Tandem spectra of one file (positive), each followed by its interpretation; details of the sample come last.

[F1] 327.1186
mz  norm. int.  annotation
327.118  0.041  precursor
284.132  0.037
283.129  0.438  C13H19N2O5+ (loss of CO2)
281.113  0.073  C13H17N2O5+ (loss of CH2O2)
237.123  0.067  C12H17N2O3+ (loss of C2H2O4)
213.124  0.141  C10H17N2O3+
211.144  0.059  C11H19N2O2+
211.080  0.063
210.076  1.000  C10H12NO4+
185.092  0.054  C8H13N2O3+
183.149  0.062
167.089  0.036
166.086  0.722  C9H12NO2+
139.087  0.047  C7H11N2O+
What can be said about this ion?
Likely formula C14H18N2O7 ([M+H]+, ion C14H19N2O7+). Confidence 0.93. Elutes at 74 s.

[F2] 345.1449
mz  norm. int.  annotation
345.146  0.020  precursor
277.027  0.029
247.129  0.022
229.118  0.064  C10H17N2O4+
228.106  0.027
227.103  0.120  C10H15N2O4+
222.076  0.024
199.108  0.111  C9H15N2O3+
182.081  0.076  C9H12NO3+
169.134  0.037
165.055  0.026
137.079  0.044
136.076  1.000  C8H10NO+
119.049  0.038
What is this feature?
Likely formula C18H20N2O5 ([M+H]+, ion C18H21N2O5+). Class: Carboxylic acids and derivatives. Confidence 1.00. Elutes at 61 s.

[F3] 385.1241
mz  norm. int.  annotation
342.138  0.072
341.134  0.648  C15H21N2O7+ (loss of CO2)
301.118  0.341
295.129  0.119  C14H19N2O5+ (loss of C2H2O4)
272.172  0.056
255.113  0.040
243.098  0.042  C10H15N2O5+
227.139  0.086
225.087  0.044  C10H13N2O4+
211.079  0.070
210.076  1.000  C10H12NO4+
181.133  0.055  C10H17N2O+
167.090  0.052
166.086  0.904  C9H12NO2+
Best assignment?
Ion C16H21N2O9+; neutral C16H20N2O9, RDBE 8; structure open. Elutes at 57 s.

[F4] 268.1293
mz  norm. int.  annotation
268.129  0.993  precursor
250.118  0.033  C12H16N3O3+ (loss of H2O)
240.134  0.038  C11H18N3O3+ (loss of CO)
222.124  0.617  C11H16N3O2+ (loss of CH2O2)
221.129  0.050
194.129  0.038  C10H16N3O+ (loss of C2H2O3)
166.086  0.085
156.077  1.000  C6H10N3O2+
136.062  0.041
129.102  0.052
121.084  0.047
120.081  0.213
112.087  0.043  C5H10N3+
110.071  0.891  C5H8N3+
Best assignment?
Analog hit: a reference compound | CCCCC(=O)NC(Cc1c[nH]cn1)C(=O)O | [M+H]+ | delta +27.9949 | +CO. Formula C12H17N3O4, [M+H]+. Treat the relationship as a lead only. Elutes at 95 s.

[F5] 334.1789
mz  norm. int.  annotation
231.113  0.085
203.139  0.410  C9H19N2O3+
203.085  0.518  C8H15N2O2S+
202.127  0.071  C10H20NOS+
201.123  0.059  C9H17N2O3+
175.090  1.000  C7H15N2OS+
174.132  0.463  C9H20NS+
173.129  0.465  C8H17N2O2+
158.064  0.069  C7H12NOS+
157.134  0.088  C8H17N2O+
132.102  0.258  C6H14NO2+
130.069  0.305  C6H12NS+
120.081  0.152
104.053  0.385  C4H10NS+
Annotation?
Likely formula C14H27N3O4S ([M+H]+, ion C14H28N3O4S+). Confidence 0.98. Elutes at 137 s.

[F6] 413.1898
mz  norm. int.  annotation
413.189  0.641  precursor
300.105  0.100  C11H19NNaO7+
294.151  0.100
293.147  1.000  C13H22N2NaO4+
275.137  0.218  C13H20N2NaO3+
251.137  0.289  C11H20N2NaO3+
199.144  0.091  C10H19N2O2+
197.128  0.059  C10H17N2O2+
180.063  0.136  C7H11NNaO3+
169.134  0.051  C9H17N2O+
167.090  0.045
166.086  0.271  C9H12NO2+
143.031  0.065  C4H8NaO4+
116.071  0.054  C5H10NO2+
What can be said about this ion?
Likely formula C17H30N2O8 ([M+Na]+, ion C17H30N2NaO8+). Confidence 0.91. Elutes at 143 s.

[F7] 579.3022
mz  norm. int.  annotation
458.251  0.090  C21H36N3O8+
351.155  0.240  C17H23N2O6+
326.207  0.231  C16H28N3O4+
324.164  0.058
323.160  0.676  C16H23N2O5+
307.165  0.159  C16H23N2O4+
280.174  0.094
279.170  1.000  C15H23N2O3+
229.155  0.313  C11H21N2O3+
226.107  0.403  C11H16NO4+
210.113  0.083  C11H16NO3+
194.118  0.152  C11H16NO2+
182.118  0.694  C10H16NO2+
166.123  0.107  C10H16NO+
What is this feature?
Likely formula C28H42N4O9 ([M+H]+, ion C28H43N4O9+). Confidence 0.91. Elutes at 256 s.

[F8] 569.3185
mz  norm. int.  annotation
533.297  0.862  C27H41N4O7+ (loss of 2 H2O)
515.286  0.931  C27H39N4O6+ (loss of 3 H2O)
497.276  0.709
485.276  0.480
455.265  0.306
431.265  0.903
407.265  1.000  C21H35N4O4+
285.160  0.479  C17H21N2O2+
257.165  0.486  C16H21N2O+
255.134  0.416  C12H19N2O4+
233.165  0.603  C14H21N2O+
147.113  0.533  C6H15N2O2+
129.102  0.305
128.071  0.312  C6H10NO2+
Which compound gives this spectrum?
Likely formula C27H44N4O9 ([M+H]+, ion C27H45N4O9+). Confidence 0.90. Elutes at 168 s.

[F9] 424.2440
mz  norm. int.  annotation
424.244  0.224  precursor
327.191  0.064  C16H27N2O5+ (loss of C5H7NO)
294.153  0.030
293.149  0.325  C15H21N2O4+
266.158  0.087
265.155  1.000  C14H21N2O3+
212.092  0.082  C10H14NO4+
194.081  0.045  C10H12NO3+
167.090  0.038
166.086  0.706  C9H12NO2+
148.060  0.062  C5H10NO4+
136.076  0.095  C8H10NO+
130.050  0.025
102.055  0.030
Annotation?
Likely formula C21H33N3O6 ([M+H]+, ion C21H34N3O6+). Confidence 0.79. Elutes at 234 s.

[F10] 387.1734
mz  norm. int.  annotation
387.174  0.134  precursor
288.203  0.087
274.187  0.242
268.135  0.072
267.132  1.000  C11H20N2NaO4+
249.121  0.060  C11H18N2NaO3+
187.108  0.202  C8H15N2O3+
175.119  0.084
173.129  0.033
154.084  0.053  C6H13NNaO2+
154.048  0.080  C5H9NNaO3+
143.031  0.042  C4H8NaO4+
129.102  0.040
112.076  0.033
What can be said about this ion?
Likely formula C15H28N2O8 ([M+Na]+, ion C15H28N2NaO8+). Confidence 0.93. Elutes at 73 s.

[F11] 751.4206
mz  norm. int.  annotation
751.419  0.239  precursor
716.402  0.017
715.399  0.053  C41H48FN10O+ (loss of 2 H2O)
638.335  0.032
632.380  0.244
631.378  1.000
613.367  0.017
601.367  0.036
589.367  0.033
519.296  0.018
518.293  0.104
500.283  0.016
372.224  0.020
271.164  0.014
What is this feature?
Formula only (level 4): C41H51FN10O3, [M+H]+. Elutes at 144 s.

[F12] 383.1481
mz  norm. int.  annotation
347.127  0.068  C14H23N2O6S+ (loss of 2 H2O)
329.117  0.067  C14H21N2O5S+ (loss of 3 H2O)
299.106  0.265  C13H19N2O4S+ (loss of CH8O4)
263.106  0.768  C10H19N2O4S+
252.073  0.460
221.095  0.312  C8H17N2O3S+
217.101  0.078  C9H17N2O2S+
215.103  0.068  C9H15N2O4+
212.074  0.063
168.065  0.062  C8H10NO3+
146.063  1.000  C6H12NOS+
129.102  0.069
110.071  0.074
104.053  0.353  C4H10NS+
Identity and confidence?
Likely formula C14H26N2O8S ([M+H]+, ion C14H27N2O8S+). Confidence 0.97. Elutes at 45 s.

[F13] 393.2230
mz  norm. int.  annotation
357.203  0.051  C17H29N2O6+ (loss of 2 H2O)
339.191  0.039
310.184  0.042
309.181  0.316  C16H25N2O4+ (loss of CH8O4)
274.184  0.085
273.181  0.863  C13H25N2O4+
255.170  0.054  C13H23N2O3+
231.170  0.287  C11H23N2O3+
227.175  0.136  C12H23N2O2+
196.097  0.036
185.165  0.039
160.097  0.045  C7H14NO3+
129.110  0.051
128.107  1.000  C7H14NO+
What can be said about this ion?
Tentative composition C17H33N2O8+. Confidence 0.55. Elutes at 149 s.

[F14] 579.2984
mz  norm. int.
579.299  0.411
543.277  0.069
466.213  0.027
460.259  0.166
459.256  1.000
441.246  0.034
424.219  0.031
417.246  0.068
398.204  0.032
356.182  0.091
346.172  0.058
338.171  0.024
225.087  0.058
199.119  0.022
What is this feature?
No annotation. Elutes at 62 s.

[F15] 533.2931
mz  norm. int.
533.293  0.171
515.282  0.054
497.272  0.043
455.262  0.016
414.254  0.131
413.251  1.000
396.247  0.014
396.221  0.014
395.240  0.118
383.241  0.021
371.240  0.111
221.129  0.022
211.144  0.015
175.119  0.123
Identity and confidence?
Not annotated. Elutes at 75 s.

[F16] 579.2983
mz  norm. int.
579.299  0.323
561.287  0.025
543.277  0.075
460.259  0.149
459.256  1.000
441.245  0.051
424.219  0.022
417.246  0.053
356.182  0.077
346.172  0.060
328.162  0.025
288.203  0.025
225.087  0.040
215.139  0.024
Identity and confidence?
No confident match or formula. Elutes at 73 s.

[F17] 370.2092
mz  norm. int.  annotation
370.209  1.000  precursor
352.199  0.212  C16H26N5O4+ (loss of H2O)
272.160  0.108  C12H22N3O4+ (loss of C4H6N2O)
255.079  0.106
223.144  0.104  C12H19N2O2+
197.129  0.238  C10H17N2O2+
195.149  0.123  C11H19N2O+
175.119  0.195  C6H15N4O2+
167.154  0.120  C10H19N2+
147.113  0.385  C6H15N2O2+
130.086  0.255  C6H12NO2+
129.102  0.383
114.103  0.101  C5H12N3+
110.071  0.119  C5H8N3+
Identity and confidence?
Tentative composition C16H28N5O5+. Confidence 0.72. Elutes at 46 s.

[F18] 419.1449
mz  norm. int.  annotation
376.159  0.074
375.155  0.491  C19H23N2O6+ (loss of CO2)
373.140  0.035
329.150  0.088  C18H21N2O4+ (loss of C2H2O4)
277.118  0.037
231.113  0.046  C13H15N2O2+
211.080  0.070
210.076  0.995  C10H12NO4+
194.081  0.026
182.081  0.032
167.090  0.066
166.086  1.000  C9H12NO2+
136.076  0.058  C8H10NO+
120.081  0.030
Best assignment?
Tentative composition C20H23N2O8+. Confidence 0.55. Elutes at 141 s.

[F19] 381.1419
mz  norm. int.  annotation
381.142  1.000  precursor
338.207  0.034
337.152  0.038  C18H22N2NaO3+ (loss of CO2)
284.109  0.066
283.105  0.717  C14H16N2NaO3+ (loss of C5H6O2)
250.119  0.033
240.099  0.030  C13H15NNaO2+
239.116  0.048  C13H16N2NaO+
234.074  0.199  C10H13NNaO4+
190.084  0.184  C9H13NNaO2+
188.068  0.172  C9H11NNaO2+
136.037  0.067  C5H7NNaO2+
121.026  0.118  C5H6NaO2+
120.081  0.031
What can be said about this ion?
Likely formula C19H22N2O5 ([M+Na]+, ion C19H22N2NaO5+). Class: Carboxylic acids and derivatives. Confidence 0.90. Elutes at 209 s.

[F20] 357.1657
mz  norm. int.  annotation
311.160  0.181  C15H23N2O5+ (loss of CH2O2)
293.149  0.150  C15H21N2O4+ (loss of CH2O2 + H2O)
263.139  0.097  C14H19N2O3+ (loss of C2H6O4)
221.165  0.154  C13H21N2O+
212.092  1.000  C10H14NO4+
196.097  0.322  C10H14NO3+
194.081  0.209  C10H12NO3+
168.102  0.858  C9H14NO2+
166.086  0.277  C9H12NO2+
152.107  0.199  C9H14NO+
150.091  0.273  C9H12NO+
120.081  0.096
118.086  0.179  C5H12NO2+
110.071  0.093
Identity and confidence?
Likely formula C16H24N2O7 ([M+H]+, ion C16H25N2O7+). Class: Carboxylic acids and derivatives. Confidence 0.98. Elutes at 167 s.

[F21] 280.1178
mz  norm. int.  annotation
262.107  0.102
244.097  0.089
234.112  0.034  C13H16NO3+ (loss of CH2O2)
217.105  0.057
216.102  0.608
167.090  0.021
166.086  0.307  C9H12NO2+
149.060  0.023  C9H9O2+
132.102  0.016
131.049  0.032  C9H7O+
121.084  0.080
120.081  1.000
115.039  0.082  C5H7O3+
103.054  0.019  C8H7+
Identity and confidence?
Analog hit: a known compound | CCC(=O)NC(Cc1ccccc1)C(=O)O | [M+H]+ | delta +58.0055 | +C2H2O2. Formula C14H17NO5, [M+H]+. The scaffold is a hypothesis. Elutes at 200 s.

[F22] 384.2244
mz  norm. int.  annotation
384.225  1.000  precursor
366.214  0.207  C17H28N5O4+ (loss of H2O)
340.187  0.147  C16H26N3O5+ (loss of CH4N2)
322.176  0.135  C16H24N3O4+ (loss of CH6N2O)
272.136  0.118  C10H18N5O4+
243.134  0.120  C11H19N2O4+
197.128  0.236  C10H17N2O2+
175.119  0.260  C6H15N4O2+
169.134  0.222  C9H17N2O+
129.102  0.338
120.081  0.146
116.070  0.130  C5H10NO2+
114.103  0.134  C5H12N3+
110.071  0.231  C5H8N3+
Annotation?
Tentative composition C17H30N5O5+. Another ion of the same compound would help confirm this. Confidence 0.66. Elutes at 107 s.

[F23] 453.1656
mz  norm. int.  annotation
345.159  0.035
260.092  0.316  C14H14NO4+
242.081  0.155  C14H12NO3+
232.097  0.040
216.102  0.194  C13H14NO2+
214.086  0.117  C13H12NO2+
199.095  0.095
198.091  1.000  C13H12NO+
196.076  0.079  C13H10NO+
170.096  0.126  C12H12N+
166.086  0.179  C9H12NO2+
121.084  0.045
120.081  0.710
119.073  0.032
Which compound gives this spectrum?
Likely formula C24H24N2O7 ([M+H]+, ion C24H25N2O7+). Confidence 0.95. Elutes at 274 s.

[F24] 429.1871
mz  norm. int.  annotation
345.145  0.279  C18H21N2O5+ (loss of CH8O4)
309.145  0.570  C15H21N2O5+
291.134  0.858  C15H19N2O4+
273.123  0.166
267.134  0.863  C13H19N2O4+
263.139  0.108  C14H19N2O3+
249.123  0.191  C13H17N2O3+
245.129  0.258  C14H17N2O2+
227.139  0.111  C11H19N2O3+
221.129  0.101  C12H17N2O2+
166.086  1.000  C9H12NO2+
129.102  0.134
120.081  0.188
116.071  0.507  C5H10NO2+
Annotation?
Likely formula C19H28N2O9 ([M+H]+, ion C19H29N2O9+). Confidence 0.93. Elutes at 115 s.

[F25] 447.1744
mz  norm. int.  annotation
447.174  0.455  precursor
328.135  0.129
327.132  1.000  C16H20N2NaO4+
309.121  0.331  C16H18N2NaO3+
300.203  0.060
300.106  0.057  C11H19NNaO7+
285.121  0.337  C14H18N2NaO3+
254.100  0.058  C10H17NNaO5+
225.124  0.075  C11H17N2O3+
188.068  0.108  C9H11NNaO2+
183.149  0.064  C10H19N2O+
180.063  0.070  C7H11NNaO3+
129.102  0.132
120.081  0.055
What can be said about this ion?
Likely formula C20H28N2O8 ([M+Na]+, ion C20H28N2NaO8+). Class: Carboxylic acids and derivatives. Confidence 0.96. Elutes at 164 s.

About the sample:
Species: Methylibium sp. CF468
Instrument: Q Exactive
Study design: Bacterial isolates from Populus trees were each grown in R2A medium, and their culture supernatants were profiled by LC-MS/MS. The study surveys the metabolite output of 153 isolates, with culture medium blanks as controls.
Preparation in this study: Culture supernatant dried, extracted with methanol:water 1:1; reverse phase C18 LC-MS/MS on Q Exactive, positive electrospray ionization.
Medium: R2A
Strain: Methylibium sp. CF468
Material: culture supernatant
Extract: methanol-water (1:1)
Method: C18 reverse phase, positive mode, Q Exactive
Study: Populus trees 153 microbial isolates
Tags: Populus tree, Plant-microbiome
Accession: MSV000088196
